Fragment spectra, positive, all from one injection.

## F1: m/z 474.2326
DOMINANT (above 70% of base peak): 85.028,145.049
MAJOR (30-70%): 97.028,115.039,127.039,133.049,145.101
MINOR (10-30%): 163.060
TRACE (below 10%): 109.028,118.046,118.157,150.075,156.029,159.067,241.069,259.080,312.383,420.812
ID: Ion C22H36NO10+, likely [M+NH4]+ of C22H32O10; structure open. RT 2.8 min.
Peak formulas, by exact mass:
- m/z 85.028 C4H5O2+
- m/z 97.028 C5H5O2+
- m/z 109.028 C6H5O2+
- m/z 115.039 C5H7O3+
- m/z 127.039 C6H7O3+
- m/z 133.049 C5H9O4+
- m/z 145.049 C6H9O4+
- m/z 145.101 C11H13+
- m/z 150.075 C5H12NO4+
- m/z 156.029 C6H6NO4+
- m/z 163.060 C6H11O5+
- m/z 241.069 C11H13O6+
- m/z 259.080 C11H15O7+

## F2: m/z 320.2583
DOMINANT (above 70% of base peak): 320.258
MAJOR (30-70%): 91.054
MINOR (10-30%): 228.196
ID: Ion C20H34NO2+, likely [M]+ of C20H34NO2; structure open. Class: Benzene and substituted derivatives. RT 3.6 min.
Structure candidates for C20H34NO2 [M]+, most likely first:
- C[N+](C)(CCCCCCCCCCC(=O)O)Cc1ccccc1 (in silico) 18%
- other 82%
Peak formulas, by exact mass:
- m/z 91.054 C7H7+
- m/z 228.196 C13H26NO2+ (loss of C7H8)
- m/z 320.258 C20H34NO2+ (precursor)

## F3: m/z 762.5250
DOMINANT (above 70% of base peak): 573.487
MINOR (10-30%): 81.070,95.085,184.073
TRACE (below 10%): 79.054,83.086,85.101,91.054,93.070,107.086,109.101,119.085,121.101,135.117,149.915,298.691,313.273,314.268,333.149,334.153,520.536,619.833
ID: Composition C40H77NO10P+; not identified further. RT 7.7 min.
Peak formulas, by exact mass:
- m/z 81.070 C6H9+
- m/z 83.086 C6H11+
- m/z 85.101 C6H13+
- m/z 91.054 C7H7+
- m/z 93.070 C7H9+
- m/z 95.085 C7H11+
- m/z 107.086 C8H11+
- m/z 109.101 C8H13+
- m/z 121.101 C9H13+
- m/z 135.117 C10H15+
- m/z 184.073 C5H15NO4P+
- m/z 313.273 C19H37O3+
- m/z 333.149 C22H21O3+
- m/z 573.487 C37H65O4+

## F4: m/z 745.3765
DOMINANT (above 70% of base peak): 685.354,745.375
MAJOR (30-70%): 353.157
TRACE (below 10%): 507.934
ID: Composition C38H58NaO13+; not identified further. Class: Steroids and steroid derivatives. RT 3.4 min.
Structure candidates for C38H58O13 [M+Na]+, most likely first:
- CC(=O)OC(C)(C)C=CC(=O)C(C)(O)C1C(O)CC2(C)C3CC=C4C(CC(OC5OC(CO)C(O)C(O)C5O)C(O)C4(C)C)C3(C)C(=O)CC12C 16%
- other 84%
Peak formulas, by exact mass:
- m/z 353.157 C16H26NaO7+
- m/z 685.354 C36H54NaO11+ (loss of C2H4O2)
- m/z 745.375 C38H58NaO13+ (precursor)

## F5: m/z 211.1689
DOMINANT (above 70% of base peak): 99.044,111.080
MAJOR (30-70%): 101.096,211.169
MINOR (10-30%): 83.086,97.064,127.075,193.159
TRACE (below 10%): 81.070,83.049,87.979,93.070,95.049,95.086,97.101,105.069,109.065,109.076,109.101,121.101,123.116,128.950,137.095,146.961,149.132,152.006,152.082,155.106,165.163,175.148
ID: Composition C13H23O2+; not identified further. RT 5.0 min.
Peak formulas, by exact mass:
- m/z 81.070 C6H9+
- m/z 83.086 C6H11+
- m/z 93.070 C7H9+
- m/z 97.064 C6H9O+
- m/z 99.044 C5H7O2+
- m/z 101.096 C6H13O+
- m/z 109.065 C7H9O+
- m/z 109.101 C8H13+
- m/z 111.080 C7H11O+
- m/z 127.075 C7H11O2+ (loss of C6H12)
- m/z 137.095 C9H13O+ (loss of C4H10O)
- m/z 155.106 C9H15O2+ (loss of C4H8)
- m/z 193.159 C13H21O+ (loss of H2O)
- m/z 211.169 C13H23O2+ (precursor)

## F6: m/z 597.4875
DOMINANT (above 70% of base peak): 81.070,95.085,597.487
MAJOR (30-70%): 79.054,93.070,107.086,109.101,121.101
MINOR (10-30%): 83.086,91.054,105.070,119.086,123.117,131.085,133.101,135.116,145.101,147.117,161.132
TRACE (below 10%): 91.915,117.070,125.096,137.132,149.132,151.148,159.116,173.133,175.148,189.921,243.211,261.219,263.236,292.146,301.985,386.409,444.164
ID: Tentative composition C39H65O4+. RT 5.4 min.
Peak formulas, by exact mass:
- m/z 79.054 C6H7+
- m/z 81.070 C6H9+
- m/z 83.086 C6H11+
- m/z 91.054 C7H7+
- m/z 93.070 C7H9+
- m/z 95.085 C7H11+
- m/z 105.070 C8H9+
- m/z 107.086 C8H11+
- m/z 109.101 C8H13+
- m/z 117.070 C9H9+
- m/z 119.086 C9H11+
- m/z 121.101 C9H13+
- m/z 123.117 C9H15+
- m/z 131.085 C10H11+
- m/z 133.101 C10H13+
- m/z 135.116 C10H15+
- m/z 137.132 C10H17+
- m/z 145.101 C11H13+
- m/z 147.117 C11H15+
- m/z 149.132 C11H17+
- m/z 159.116 C12H15+
- m/z 161.132 C12H17+
- m/z 173.133 C13H17+
- m/z 175.148 C13H19+
- m/z 243.211 C18H27+
- m/z 263.236 C18H31O+
- m/z 597.487 C39H65O4+ (precursor)

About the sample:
Sample origin: Cucumis melo
Instrument: Q Exactive
Material: root, middle section
Genotype: FZB42 bmyA mutant
Treatment: Bacillus velezensis FZB42
Time: 5 days
Title: bacterized roots
MassIVE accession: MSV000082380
